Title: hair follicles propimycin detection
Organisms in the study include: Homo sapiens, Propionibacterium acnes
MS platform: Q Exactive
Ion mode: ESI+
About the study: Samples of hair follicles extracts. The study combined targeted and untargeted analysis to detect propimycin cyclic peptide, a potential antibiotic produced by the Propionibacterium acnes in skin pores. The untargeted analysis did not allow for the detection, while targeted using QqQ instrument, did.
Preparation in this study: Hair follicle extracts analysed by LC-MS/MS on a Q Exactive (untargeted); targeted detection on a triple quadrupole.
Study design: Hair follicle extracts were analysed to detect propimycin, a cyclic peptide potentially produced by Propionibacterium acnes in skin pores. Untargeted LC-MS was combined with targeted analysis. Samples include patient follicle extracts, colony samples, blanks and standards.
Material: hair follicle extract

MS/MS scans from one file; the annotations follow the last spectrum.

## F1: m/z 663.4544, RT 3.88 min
82.0658:25 184.0740:134 264.2727:162 265.2745:21 327.0775:227[C18H16O4P+] 383.1409:405[C22H24O4P+] 384.1497:107[C22H25O4P+•] 439.2035:649[C26H32O4P+] 440.2083:163 474.8242:21 495.2660:999[C30H40O4P+ loss of C12H24] 496.2701:289 497.2796:26 551.3278:499[C34H48O4P+ loss of C8H16] 552.3312:193 553.3427:27 607.3930:295[C38H56O4P+ loss of C4H8] 608.3948:143
## F2: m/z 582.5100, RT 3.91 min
81.0701:100[C6H9+] 83.0857:90[C6H11+] 93.0709:42 95.0855:80[C7H11+] 97.1013:59[C7H13+] 109.1024:44 111.0804:52[C7H11O+] 121.1012:112 123.1167:60 135.1170:87 169.0473:50 202.1103:32 219.2145:47 237.2249:32 285.2457:35 303.0873:55 303.1197:999 304.1235:146 311.2574:520[C19H35O3+] 312.2610:130 547.4728:96[C35H63O4+ loss of H2O + NH3] 548.4883:40
## F3: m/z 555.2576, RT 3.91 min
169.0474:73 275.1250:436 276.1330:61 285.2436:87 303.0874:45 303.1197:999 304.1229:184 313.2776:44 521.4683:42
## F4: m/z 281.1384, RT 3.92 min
75.0443:32 81.0337:29 83.0493:99[C5H7O+ loss of C10H14O4] 83.0857:35 85.0285:138[C4H5O2+ loss of C11H16O3] 87.0441:58[C4H7O2+ loss of C11H14O3] 91.0540:29 95.0856:31 97.1013:27 99.0441:40[C5H7O2+ loss of C10H14O3] 105.0701:30 107.0856:483[C8H11+ loss of C7H10O5] 108.0889:42 111.0441:73[C6H7O2+ loss of C9H14O3] 119.0856:82[C9H11+ loss of C6H10O5] 129.0547:85[C6H9O3+ loss of C9H12O2] 133.0648:252[C9H9O+ loss of C6H12O4] 134.0682:31 135.0804:999[C9H11O+ loss of C6H10O4] 136.0838:110 147.0652:90[C6H11O4+ loss of C9H10O] 281.1373:28[precursor]
## F5: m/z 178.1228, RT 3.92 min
81.0708:18[C6H9+ loss of C5H7NO] 83.0864:20[C6H11+ loss of C5H5NO] 88.0217:35 91.0542:123[C7H7+ loss of C4H9NO] 92.0584:14 95.0500:14 95.0866:18 97.1022:24 97.9914:32 105.0336:95[C7H5O+ loss of C4H11N] 105.0713:15 116.0019:32 119.0492:436[C8H7O+ loss of C3H9N] 119.0869:19 120.0540:38 121.1027:16 133.1014:24[C10H13+ loss of CH3NO] 135.0456:17 150.0551:41 155.9768:14 161.0621:59 178.1227:999[precursor]
## F6: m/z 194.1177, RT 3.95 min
81.0699:26[C6H9+ loss of C5H7NO2] 89.0598:149 93.0709:34 95.0865:23[C7H11+ loss of C4H5NO2] 105.0336:67[C7H5O+ loss of C4H11NO] 107.0504:36 107.0867:27 110.0724:22 113.9637:99 121.1013:70 131.9744:67 133.0860:36 135.0440:444[C8H7O2+ loss of C3H9N] 135.1169:24 136.0476:55 137.0961:74[C9H13O+ loss of C2H3NO] 138.0662:302 149.1347:24 149.9632:20 163.0392:27 177.1274:28 194.1175:999[precursor]
## F7: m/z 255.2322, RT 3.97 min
81.0701:803[C6H9+ loss of C10H22O2] 83.0857:999[C6H11+ loss of C10H20O2] 84.9598:258 85.1013:288[C6H13+ loss of C10H18O2] 93.0699:404[C7H9+ loss of C9H22O2] 95.0856:779[C7H11+ loss of C9H20O2] 97.0648:426[C6H9O+ loss of C10H22O] 97.1012:719[C7H13+ loss of C9H18O2] 107.0855:518[C8H11+ loss of C8H20O2] 109.1012:520[C8H13+ loss of C8H18O2] 111.0805:350[C7H11O+ loss of C9H20O] 121.1013:636 123.1168:262 125.0964:320[C8H13O+ loss of C8H18O] 135.1169:698 139.1118:348[C9H15O+ loss of C7H16O] 149.1345:576 153.1274:254[C10H17O+ loss of C6H14O] 163.1483:440 219.2111:691[C16H27+ loss of 2 H2O] 232.9284:392 237.2210:420[C16H29O+ loss of H2O]
## F8: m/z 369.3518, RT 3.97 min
81.0701:569[C6H9+] 83.0858:276[C6H11+] 91.0582:243 95.0856:647[C7H11+] 97.1021:219[C7H13+] 105.0709:172 107.0866:221 109.1013:564[C8H13+] 121.1015:296 123.1172:364 124.0870:464 133.1027:225 135.1169:490 143.0959:292 147.1169:791[C11H15+] 149.1347:236 161.1326:719[C12H17+] 175.1506:246 202.1077:365 215.1826:165 285.0135:172 369.3517:999[precursor]

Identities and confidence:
F1 (663.4544): [M+H]+ of Tris(2,4-di-tert-butylphenyl)phosphate (C42H63O4P); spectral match. O(c1ccc(C(C)(C)C)cc1C(C)(C)C)P(=O)(Oc1ccc(C(C)(C)C)cc1C(C)(C)C)Oc1ccc(C(C)(C)C)cc1C(C)(C)C Stereochemistry is not determined. Compound class: Organic acids and derivatives / Organic phosphoric acids and derivatives.
F2 (582.5100): [M+NH4]+ of DG 16:1_16:1, C35H64O5 (rule-based lipid annotation).
F3 (555.2576): Not annotated.
F4 (281.1384): Composition C15H21O5+; not identified further.
Ranked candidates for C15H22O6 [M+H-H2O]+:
- Cc1ccc(C2OC(CO)C(O)C(C(O)CO)O2)cc1C: 0.09
- Cc1ccc(C2OCC(O)C(C(O)C(O)CO)O2)c(C)c1: 0.05
- not listed: 0.86
F5 (178.1228): Composition C11H16NO+; not identified further.
F6 (194.1177): Composition C11H16NO2+; not identified further. Estimated probability 0.99.
F7 (255.2322): Composition C16H31O2+; not identified further. Class: Fatty Acyls.
F8 (369.3518): Composition C27H45+; not identified further. Class: Steroids and steroid derivatives.
Ranked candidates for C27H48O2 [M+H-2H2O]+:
- 5-beta-cholestan-3-beta,6-beta-diol, CC(C)CCCC(C)C1CCC2C3CC(O)C4CC(O)CCC4(C)C3CCC12C: 0.14
- not listed: 0.86
